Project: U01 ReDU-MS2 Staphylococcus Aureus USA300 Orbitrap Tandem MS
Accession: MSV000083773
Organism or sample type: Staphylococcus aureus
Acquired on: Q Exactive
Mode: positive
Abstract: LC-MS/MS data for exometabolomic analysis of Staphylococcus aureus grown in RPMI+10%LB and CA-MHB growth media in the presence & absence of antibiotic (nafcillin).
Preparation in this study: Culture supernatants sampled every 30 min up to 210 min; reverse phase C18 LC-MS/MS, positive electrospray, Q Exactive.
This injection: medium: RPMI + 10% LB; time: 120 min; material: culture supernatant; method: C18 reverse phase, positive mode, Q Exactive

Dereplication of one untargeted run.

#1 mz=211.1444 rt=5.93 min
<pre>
    mz:60.0257 int:5
    mz:70.0655 int:26 = C4H8N+ loss of C7H11NO2
    mz:74.0239 int:25 = C2H4NO2+ loss of C9H15N
    mz:81.9238 int:7
    mz:86.0965 int:8 = C5H12N+ loss of C6H7NO2
    mz:88.9528 int:10
    mz:89.0599 int:15
    mz:107.0545 int:7
    mz:110.0026 int:7
    mz:116.9862 int:7
    mz:128.9512 int:13
    mz:130.0868 int:40 = C6H12NO2+ loss of C5H7N
    mz:146.9617 int:14
    mz:147.9702 int:7
    mz:151.0970 int:6
    mz:169.9778 int:7
    mz:170.0823 int:8
    mz:170.0971 int:13
    mz:170.9856 int:8
    mz:171.0065 int:9
    mz:171.1131 int:12 = C8H15N2O2+ loss of C3H4
    mz:171.1494 int:23
    mz:183.1495 int:10 = C10H19N2O+ loss of CO
    mz:195.1235 int:11
    mz:211.1446 int:100 = C11H19N2O2+ precursor
</pre>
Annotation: Ion formula C11H19N2O2+; adduct and structure open. Class: Carboxylic acids and derivatives. Confidence 0.97.
Candidates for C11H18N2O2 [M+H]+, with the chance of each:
- Cyclo(proline-leucine), CC(C)CC1NC(=O)C2CCCN2C1=O 10%
- not listed 90%

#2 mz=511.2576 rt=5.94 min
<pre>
    mz:70.0655 int:17 = C4H8N+
    mz:130.0656 int:5 = C9H8N+
    mz:227.1182 int:65 = C14H15N2O+
    mz:228.1219 int:5
    mz:229.1549 int:13 = C11H21N2O3+
    mz:255.1129 int:100 = C15H15N2O2+
    mz:256.1159 int:16
    mz:283.1080 int:32 = C16H15N2O3+
    mz:284.1106 int:5
</pre>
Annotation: C27H35N4O6+; most likely C27H34N4O6 as [M+H]+. No structure assigned. Confidence 0.95.

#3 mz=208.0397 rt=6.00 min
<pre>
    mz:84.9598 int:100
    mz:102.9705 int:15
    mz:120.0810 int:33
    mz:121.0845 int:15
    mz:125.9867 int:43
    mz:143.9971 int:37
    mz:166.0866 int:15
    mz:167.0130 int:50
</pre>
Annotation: No annotation.
